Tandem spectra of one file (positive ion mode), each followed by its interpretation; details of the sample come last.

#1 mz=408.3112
93.070,8.9 [C7H9+]
105.070,7.5 [C8H9+]
107.086,8.4 [C8H11+]
121.101,9.2 [C9H13+]
149.096,100.0 [C10H13O+]
189.127,9.5 [C13H17O+]
337.252,14.5 [C24H33O+ (loss of H9NO3)]
355.262,39.6 [C24H35O2+ (loss of 2 H2O + NH3)]
373.272,32.6 [C24H37O3+ (loss of H2O + NH3)]
408.309,7.9 [C24H42NO4+ (precursor)]
Call: The ion is C24H42NO4+. Estimated probability 1.00. Observed at 7.0 min.

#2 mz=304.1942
56.050,36.4 [C3H6N+]
57.070,11.4 [C4H9+]
61.011,15.0 [C2H5S+]
71.086,14.2 [C5H11+]
95.085,9.1 [C7H11+]
104.053,83.0 [C4H10NS+]
113.060,10.6
133.031,37.3 [C5H9O2S+ (loss of C10H21NO)]
150.058,100.0 [C5H12NO2S+ (loss of C10H18O)]
256.190,15.2 [C14H26NO3+ (loss of CH4S)]
Call: [M+H]+ of C15H29NO3S; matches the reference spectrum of CCCCCCCCCC(=O)NC(CCSC)C(=O)O. Observed at 7.0 min.

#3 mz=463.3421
55.054,5.2 [C4H7+]
69.070,8.8 [C5H9+]
81.070,9.7 [C6H9+]
95.085,6.3 [C7H11+]
149.096,100.0 [C10H13O+]
189.127,10.8 [C13H17O+]
195.065,8.1 [C10H11O4+]
223.096,6.2 [C12H15O4+]
445.330,39.2 [C28H45O4+ (loss of H2O)]
463.342,9.4 [C28H47O5+ (precursor)]
Call: Ion formula probably C28H47O5+. Estimated probability 0.77. Observed at 7.0 min.

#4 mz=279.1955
71.085,100.0 [C5H11+]
79.054,38.1 [C6H7+]
81.070,43.7 [C6H9+ (loss of C11H18O3)]
99.080,93.5 [C6H11O+ (loss of C11H16O2)]
149.023,51.8
151.112,43.8 [C10H15O+ (loss of C7H12O2)]
163.112,86.3 [C11H15O+ (loss of C6H12O2)]
177.127,47.7 [C12H17O+ (loss of C5H10O2)]
201.046,40.5
219.056,44.0
Call: The ion is C17H27O3+. Estimated probability 1.00. Observed at 7.1 min.

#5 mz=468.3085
57.070,5.0 [C4H9+]
60.081,17.9 [C3H10N+]
71.073,4.7
86.096,53.1 [C5H12N+]
98.984,2.9
104.107,100.0 [C5H14NO+]
125.000,28.8 [C2H6O4P+]
184.073,86.1 [C5H15NO4P+]
450.296,7.9 [C22H45NO6P+ (loss of H2O)]
468.308,34.2 [C22H47NO7P+ (precursor)]
Call: lysophosphatidylcholine; LPC 14:0; C22H46NO7P; [M+H]+. Observed at 7.1 min.

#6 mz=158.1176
56.050,42.7 [C3H6N+ (loss of C5H10O2)]
69.070,21.9 [C5H9+ (loss of C3H7NO2)]
70.065,9.2 [C4H8N+ (loss of C4H8O2)]
83.086,3.5
86.096,42.1 [C5H12N+ (loss of C3H4O2)]
102.055,22.0 [C4H8NO2+ (loss of C4H8)]
102.091,4.9 [C5H12NO+ (loss of C3H4O)]
112.112,100.0 [C7H14N+ (loss of CH2O2)]
130.123,5.8 [C7H16NO+ (loss of CO)]
158.118,16.6 [C8H16NO2+ (precursor)]
Call: Ion C8H16NO2+, likely [M+H]+ of C8H15NO2; structure open. Estimated probability 0.87. Observed at 7.1 min.
Candidates for C8H15NO2 [M+H]+, with the chance of each: 2-(ethenylamino)-4-methylpentanoic acid, C=CNC(CC(C)C)C(=O)O (13%); 2-methyl-4-(2-methylpropyl)-1,3-oxazolidin-5-one, CC(C)CC1NC(C)OC1=O (4%); not listed (83%)

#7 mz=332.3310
58.065,5.5 [C3H8N+]
91.054,11.1 [C7H7+]
117.070,4.9 [C9H9+]
119.086,100.0 [C9H11+]
139.111,2.3
212.237,7.1 [C14H30N+ (loss of C9H12)]
259.190,2.6
332.331,49.1 [C23H42N+ (precursor)]
Call: The ion is C23H42N+. Estimated probability 1.00. Observed at 7.1 min.

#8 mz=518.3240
60.081,15.2 [C3H10N+]
71.073,4.7
81.070,3.6
86.096,59.8 [C5H12N+]
95.085,3.4
104.107,84.2 [C5H14NO+]
125.000,29.7 [C2H6O4P+]
184.073,100.0 [C5H15NO4P+]
500.311,5.2
518.323,24.5 [C26H49NO7P+ (precursor)]
Call: [M+H]+ of LPC 18:3, C26H48NO7P (rule-based lipid annotation). Observed at 7.1 min.

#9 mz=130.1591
57.070,6.1 [C4H9+ (loss of C4H11N)]
72.081,15.5 [C4H10N+ (loss of C4H10)]
74.024,6.2
74.096,6.4 [C4H12N+ (loss of C4H8)]
77.999,9.1
84.081,4.0
87.004,32.2
88.112,52.6 [C5H14N+ (loss of C3H6)]
113.964,7.7
130.159,100.0 [C8H20N+ (precursor)]
Call: The ion is C8H20N+. Estimated probability 1.00. Observed at 7.1 min.

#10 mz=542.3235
60.081,15.8 [C3H10N+]
67.054,5.1 [C5H7+]
81.070,6.0 [C6H9+]
86.096,49.5 [C5H12N+]
93.070,5.9 [C7H9+]
104.107,100.0 [C5H14NO+]
125.000,26.6 [C2H6O4P+]
184.073,83.7 [C5H15NO4P+]
524.314,7.0 [C28H47NO6P+ (loss of H2O)]
542.325,27.6 [C28H49NO7P+ (precursor)]
Call: Lipid: LPC 20:5 (C28H48NO7P, [M+H]+). Observed at 7.1 min.

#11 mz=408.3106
93.070,10.5 [C7H9+]
107.085,5.8 [C8H11+]
121.101,10.7 [C9H13+]
149.096,100.0 [C10H13O+]
167.107,5.7 [C10H15O2+]
189.127,13.0 [C13H17O+]
236.073,7.4
237.184,8.9 [C15H25O2+ (loss of C9H17NO2)]
355.261,20.5
373.274,25.3 [C24H37O3+ (loss of H2O + NH3)]
Call: Ion C24H42NO4+, likely [M+NH4]+ of C24H38O4; structure open. Estimated probability 0.99. Observed at 7.1 min.

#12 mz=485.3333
57.070,11.4 [C4H9+]
71.085,9.1 [C5H11+]
84.044,54.9 [C4H6NO+]
95.085,7.8 [C7H11+]
101.071,16.7 [C4H9N2O+]
130.050,86.0 [C5H8NO3+]
147.076,100.0 [C5H11N2O3+]
201.086,13.7 [C8H13N2O4+]
218.113,48.3 [C8H16N3O4+]
313.273,25.0 [C19H37O3+ (loss of C5H8N4O3)]
Call: Ion C24H45N4O6+, likely [M+H]+ of C24H44N4O6; structure open. Estimated probability 0.92. Observed at 7.1 min.
Candidates for C24H44N4O6 [M+H]+, with the chance of each: CCCCCCCCCCCCCC(=O)NCC(=O)NC(C)C(=O)NC(CCC(N)=O)C(=O)O (46%); not listed (54%)

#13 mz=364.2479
57.070,9.9 [C4H9+]
71.085,3.9 [C5H11+]
91.054,10.3 [C7H7+]
95.085,4.0 [C7H11+]
119.049,16.8 [C8H7O+]
123.044,18.5 [C7H7O2+]
136.076,100.0 [C8H10NO+]
147.044,9.2 [C9H7O2+]
165.054,43.9 [C9H9O3+ (loss of C12H25NO)]
182.081,66.9 [C9H12NO3+ (loss of C12H22O)]
Call: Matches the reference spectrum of N-Dodecanoyl-L-Tyrosine. Formula C21H33NO4, ion [M+H]+, structure CCCCCCCCCCCC(=O)NC(Cc1ccc(O)cc1)C(=O)O. Chain, branch and double-bond positions are not determined. Observed at 7.1 min.

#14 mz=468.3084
57.070,4.2 [C4H9+]
60.081,15.4 [C3H10N+]
71.073,4.2
86.096,45.5 [C5H12N+]
98.984,2.7
104.107,100.0 [C5H14NO+]
125.000,22.9 [C2H6O4P+]
184.073,88.6 [C5H15NO4P+]
450.297,10.6 [C22H45NO6P+ (loss of H2O)]
468.308,42.8 [C22H47NO7P+ (precursor)]
Call: LPC 14:0, C22H46NO7P, [M+H]+; lysophosphatidylcholine by its class-specific fragments. Observed at 7.1 min.

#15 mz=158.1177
55.054,2.9
56.050,44.8 [C3H6N+ (loss of C5H10O2)]
69.070,19.5 [C5H9+ (loss of C3H7NO2)]
70.065,8.9 [C4H8N+ (loss of C4H8O2)]
86.096,46.7 [C5H12N+ (loss of C3H4O2)]
102.055,24.8 [C4H8NO2+ (loss of C4H8)]
102.091,2.7
112.112,100.0 [C7H14N+ (loss of CH2O2)]
130.122,6.8 [C7H16NO+ (loss of CO)]
158.117,13.6 [C8H16NO2+ (precursor)]
Call: Ion C8H16NO2+, likely [M+H]+ of C8H15NO2; structure open. Estimated probability 0.87. Observed at 7.1 min.
Candidates for C8H15NO2 [M+H]+, with the chance of each: 2-(ethenylamino)-4-methylpentanoic acid, C=CNC(CC(C)C)C(=O)O (13%); 2-methyl-4-(2-methylpropyl)-1,3-oxazolidin-5-one, CC(C)CC1NC(C)OC1=O (4%); not listed (83%)

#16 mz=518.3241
60.081,15.5 [C3H10N+]
67.054,3.1
71.073,4.9
81.070,3.0
86.096,53.4 [C5H12N+]
104.107,100.0 [C5H14NO+]
125.000,26.4 [C2H6O4P+]
184.073,89.6 [C5H15NO4P+]
500.313,7.0 [C26H47NO6P+ (loss of H2O)]
518.323,29.9 [C26H49NO7P+ (precursor)]
Call: lysophosphatidylcholine; LPC 18:3; C26H48NO7P; [M+H]+. Observed at 7.1 min.

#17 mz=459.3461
81.070,25.8 [C6H9+]
95.086,18.5 [C7H11+]
109.101,14.9 [C8H13+]
119.085,13.0 [C9H11+]
149.096,100.0 [C10H13O+]
151.075,13.6 [C9H11O2+]
165.091,41.7 [C10H13O2+]
179.070,51.1 [C10H11O3+]
189.127,13.8 [C13H17O+]
423.324,12.5 [C29H43O2+ (loss of 2 H2O)]
Call: The ion is C29H47O4+. Estimated probability 0.97. Observed at 7.1 min.

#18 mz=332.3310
58.065,39.9 [C3H8N+]
91.054,100.0 [C7H7+]
240.268,28.9 [C16H34N+ (loss of C7H8)]
332.330,92.3 [C23H42N+ (precursor)]
Call: The ion is C23H42N+. Estimated probability 1.00. Observed at 7.2 min.

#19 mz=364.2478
57.070,9.5 [C4H9+]
71.085,3.9 [C5H11+]
91.054,8.5 [C7H7+]
95.086,4.7 [C7H11+]
119.049,17.1 [C8H7O+]
123.044,17.7 [C7H7O2+]
136.076,100.0 [C8H10NO+]
147.044,7.5 [C9H7O2+]
165.055,44.4 [C9H9O3+ (loss of C12H25NO)]
182.081,78.7 [C9H12NO3+ (loss of C12H22O)]
Call: [M+H]+, C21H33NO4, C(C)CCCCCCCCCC(=O)NC(Cc1ccc(O)cc1)C(=O)O, N-Dodecanoyl-L-Tyrosine [level 2] Branching and double-bond position are not determined by this spectrum. Observed at 7.2 min.

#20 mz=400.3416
57.034,2.8
60.081,10.8 [C3H10N+]
85.028,100.0 [C4H5O2+]
144.102,2.6
341.268,4.2 [C20H37O4+ (loss of C3H9N)]
400.342,50.2 [C23H46NO4+ (precursor)]
Call: The ion is C23H46NO4+. Estimated probability 1.00. Observed at 7.2 min.

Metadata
Organism or sample type: Mus musculus
Instrument: Q Exactive
Project: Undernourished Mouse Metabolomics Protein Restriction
